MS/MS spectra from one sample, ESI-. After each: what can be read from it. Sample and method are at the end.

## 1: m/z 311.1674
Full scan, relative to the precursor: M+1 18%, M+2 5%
127.8376	6
177.0538	43	C10H9O3- loss of C7H18S
183.0110	38	C8H7O3S- loss of C9H20
184.0192	13	C8H8O3S-•
189.0542	30
221.0436	13
283.2289	9
311.1672	999	C17H27O3S- (precursor)
Which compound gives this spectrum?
Composition C17H27O3S-; not identified further. Likely class: Benzene and substituted derivatives. Confidence 0.97. Observed at 4.1 min. Energy setting: 30.

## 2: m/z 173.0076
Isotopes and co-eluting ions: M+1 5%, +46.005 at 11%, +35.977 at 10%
55.0172	49	C3H3O- loss of C3H2O5
71.0121	999	C3H3O2- loss of C3H2O4
99.0067	331	C4H3O3- loss of C2H2O3
111.0801	70
112.9866	69	C4HO4- loss of C2H4O2
124.9863	203
129.0541	67
130.0856	239
136.8601	65
142.9972	617	C5H3O5- loss of CH2O
173.0080	304	C6H5O6- (precursor)
What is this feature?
C6H6O6, [M-H]-: Dehydroascorbic acid or an isomer (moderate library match). O=C1OC(C(O)CO)C(=O)C1=O. (Lactones). Observed at 4.1 min. Energy setting: 30.

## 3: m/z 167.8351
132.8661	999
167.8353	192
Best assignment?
Not annotated. Observed at 4.1 min. Energy setting: 30.

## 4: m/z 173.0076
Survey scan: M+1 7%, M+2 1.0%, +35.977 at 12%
59.0121	49	C2H3O2- loss of C4H2O4
71.0122	999	C3H3O2- loss of C3H2O4
83.0123	57	C4H3O2- loss of C2H2O4
99.0071	407	C4H3O3- loss of C2H2O3
111.0431	45
111.0797	63
112.9863	76	C4HO4- loss of C2H4O2
124.9865	183
130.0854	57
136.8612	70
142.9968	646	C5H3O5- loss of CH2O
173.0080	269	C6H5O6- (precursor)
Identity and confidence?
C6H6O6, [M-H]-: Dehydroascorbic acid or an isomer (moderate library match). O=C1OC(C(O)CO)C(=O)C1=O. Belongs to Lactones. Observed at 4.2 min. Energy setting: 30.

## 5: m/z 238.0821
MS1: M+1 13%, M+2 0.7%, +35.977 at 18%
82.0282	565	C4H4NO- loss of C6H8N2O3
110.0232	157	C5H4NO2- loss of C5H8N2O2
112.0385	67	C5H6NO2- loss of C5H6N2O2
126.0177	54	C5H4NO3- loss of C5H8N2O
127.0495	500	C5H7N2O2- loss of C5H5NO2
128.0338	140	C5H6NO3- loss of C5H6N2O
167.0811	156	C8H11N2O2- loss of C2HNO2
195.0762	51	C9H11N2O3- loss of HNCO
238.0821	999	C10H12N3O4- (precursor)
Identity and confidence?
Composition C10H12N3O4-; not identified further. Likely class: Carboxylic acids and derivatives. Confidence 1.00. Observed at 4.2 min. Energy setting: 30.

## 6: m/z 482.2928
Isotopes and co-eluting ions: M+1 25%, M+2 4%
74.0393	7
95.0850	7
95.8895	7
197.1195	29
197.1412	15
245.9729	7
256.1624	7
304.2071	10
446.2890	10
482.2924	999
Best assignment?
Unknown. Observed at 4.2 min. Energy setting: 30.

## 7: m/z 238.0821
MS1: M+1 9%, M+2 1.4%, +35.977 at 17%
82.0282	631	C4H4NO- loss of C6H8N2O3
110.0228	166	C5H4NO2- loss of C5H8N2O2
112.0388	43	C5H6NO2- loss of C5H6N2O2
127.0496	439	C5H7N2O2- loss of C5H5NO2
128.0338	109	C5H6NO3- loss of C5H6N2O
167.0809	132	C8H11N2O2- loss of C2HNO2
195.0758	34	C9H11N2O3- loss of HNCO
238.0820	999	C10H12N3O4- (precursor)
Which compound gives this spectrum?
Composition C10H12N3O4-; not identified further. Likely class: Carboxylic acids and derivatives. Confidence 1.00. Observed at 4.2 min. Energy setting: 30.

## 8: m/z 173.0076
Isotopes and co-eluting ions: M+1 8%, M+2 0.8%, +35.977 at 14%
55.0173	52	C3H3O- loss of C3H2O5
59.0122	61	C2H3O2- loss of C4H2O4
71.0122	999	C3H3O2- loss of C3H2O4
83.0126	48	C4H3O2- loss of C2H2O4
99.0071	447	C4H3O3- loss of C2H2O3
112.9865	172	C4HO4- loss of C2H4O2
124.9859	61
136.8616	56
142.9968	579	C5H3O5- loss of CH2O
154.9460	42
173.0076	206	C6H5O6- (precursor)
Best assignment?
Tentative: Dehydroascorbic acid (C6H6O6, [M-H]-), O=C1OC(C(O)CO)C(=O)C1=O, or a close isomer. (Lactones). Observed at 4.3 min. Energy setting: 30.

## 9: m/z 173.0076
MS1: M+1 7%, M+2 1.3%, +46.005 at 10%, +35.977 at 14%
70.9407	43
71.0122	999	C3H3O2- loss of C3H2O4
75.9562	43
99.0070	456	C4H3O3- loss of C2H2O3
111.0794	80
112.9859	89	C4HO4- loss of C2H4O2
124.9862	160
142.9969	560	C5H3O5- loss of CH2O
154.9453	65
173.0069	270	C6H5O6- (precursor)
What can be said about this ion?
Composition C6H5O6-; not identified further. Confidence 1.00. Observed at 4.3 min. Energy setting: 30.

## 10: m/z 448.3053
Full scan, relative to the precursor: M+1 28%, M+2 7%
74.0231	395	C2H4NO2-
402.2965	19	C25H40NO3- loss of CH2O2
448.3045	999	C26H42NO5- (precursor)
What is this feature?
Composition C26H42NO5-; not identified further. Likely class: Steroids and steroid derivatives. Confidence 1.00. Observed at 4.4 min. Energy setting: 30.

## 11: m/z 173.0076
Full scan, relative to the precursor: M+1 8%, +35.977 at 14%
55.0170	52
57.0328	52	C3H5O- loss of C3O5
67.0720	50
71.0121	999	C3H3O2- loss of C3H2O4
73.0276	59	C3H5O2- loss of C3O4
99.0068	394	C4H3O3- loss of C2H2O3
111.0796	55
112.9861	87	C4HO4- loss of C2H4O2
124.9864	104
142.9972	584	C5H3O5- loss of CH2O
154.0463	57
169.8310	71
173.0081	206	C6H5O6- (precursor)
Identity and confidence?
Tentative: Dehydroascorbic acid (C6H6O6, [M-H]-), O=C1OC(C(O)CO)C(=O)C1=O, or a close isomer. (Organoheterocyclic compounds > Lactones). Observed at 4.4 min. Energy setting: 30.

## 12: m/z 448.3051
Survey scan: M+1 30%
74.0231	462	C2H4NO2-
402.2996	33	C25H40NO3- loss of CH2O2
404.3148	22	C25H42NO3- loss of CO2
448.3048	999	C26H42NO5- (precursor)
What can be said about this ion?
Composition C26H42NO5-; not identified further. Likely class: Steroids and steroid derivatives. Confidence 1.00. Observed at 4.4 min. Energy setting: 30.

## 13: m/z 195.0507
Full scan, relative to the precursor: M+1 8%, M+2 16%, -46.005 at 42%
110.0341	19	C4H4N3O- loss of C3H3NO2
160.8405	72
180.0273	418	C6H4N4O3-•
195.0507	999	C7H7N4O3- (precursor)
What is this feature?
Composition C7H7N4O3-; not identified further. Likely class: Imidazopyrimidines. Confidence 1.00. Observed at 4.4 min. Energy setting: 30.

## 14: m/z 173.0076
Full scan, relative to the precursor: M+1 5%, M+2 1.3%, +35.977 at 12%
59.0123	70	C2H3O2- acetate or sugar cross-ring ion
71.0122	999	C3H3O2- loss of C3H2O4
99.0071	443	C4H3O3- loss of C2H2O3
112.9862	263	C4HO4- (piece *C1OC(=O)C(=O)C1=O)
124.9865	91
136.8612	120
142.9970	565	C5H3O5- loss of CH2O
173.0073	308	C6H5O6- (precursor)
Best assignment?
C6H6O6, seen as [M-H]-. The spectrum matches Dehydroascorbic acid, O=C1OC(C(O)CO)C(=O)C1=O (MSI level 2). Compound class: Lactones. Observed at 4.4 min. Energy setting: 30.

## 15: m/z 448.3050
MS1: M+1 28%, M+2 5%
74.0231	433	C2H4NO2-
402.2990	25	C25H40NO3- loss of CH2O2
404.3163	18
448.3047	999	C26H42NO5- (precursor)
Which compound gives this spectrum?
Composition C26H42NO5-; not identified further. Likely class: Steroids and steroid derivatives. Confidence 1.00. Observed at 4.5 min. Energy setting: 30.

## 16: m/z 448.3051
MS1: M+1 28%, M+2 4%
74.0231	441	C2H4NO2-
402.2991	27	C25H40NO3- loss of CH2O2
404.3155	19	C25H42NO3- loss of CO2
448.3047	999	C26H42NO5- (precursor)
Identity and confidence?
Composition C26H42NO5-; not identified further. Likely class: Steroids and steroid derivatives. Confidence 1.00. Observed at 4.5 min. Energy setting: 30.

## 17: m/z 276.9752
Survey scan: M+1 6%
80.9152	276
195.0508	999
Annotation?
No confident match or formula. Observed at 4.6 min. Energy setting: 30.

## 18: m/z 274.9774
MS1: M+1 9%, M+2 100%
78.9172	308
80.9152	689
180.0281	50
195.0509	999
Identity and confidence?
Unassigned. Observed at 4.6 min. Energy setting: 30.

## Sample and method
Instrument: Thermo Q Exactive Plus Orbitrap
Method: HILIC, negative mode
Run type: pooled QC
Sample: material: Jejunum
Title: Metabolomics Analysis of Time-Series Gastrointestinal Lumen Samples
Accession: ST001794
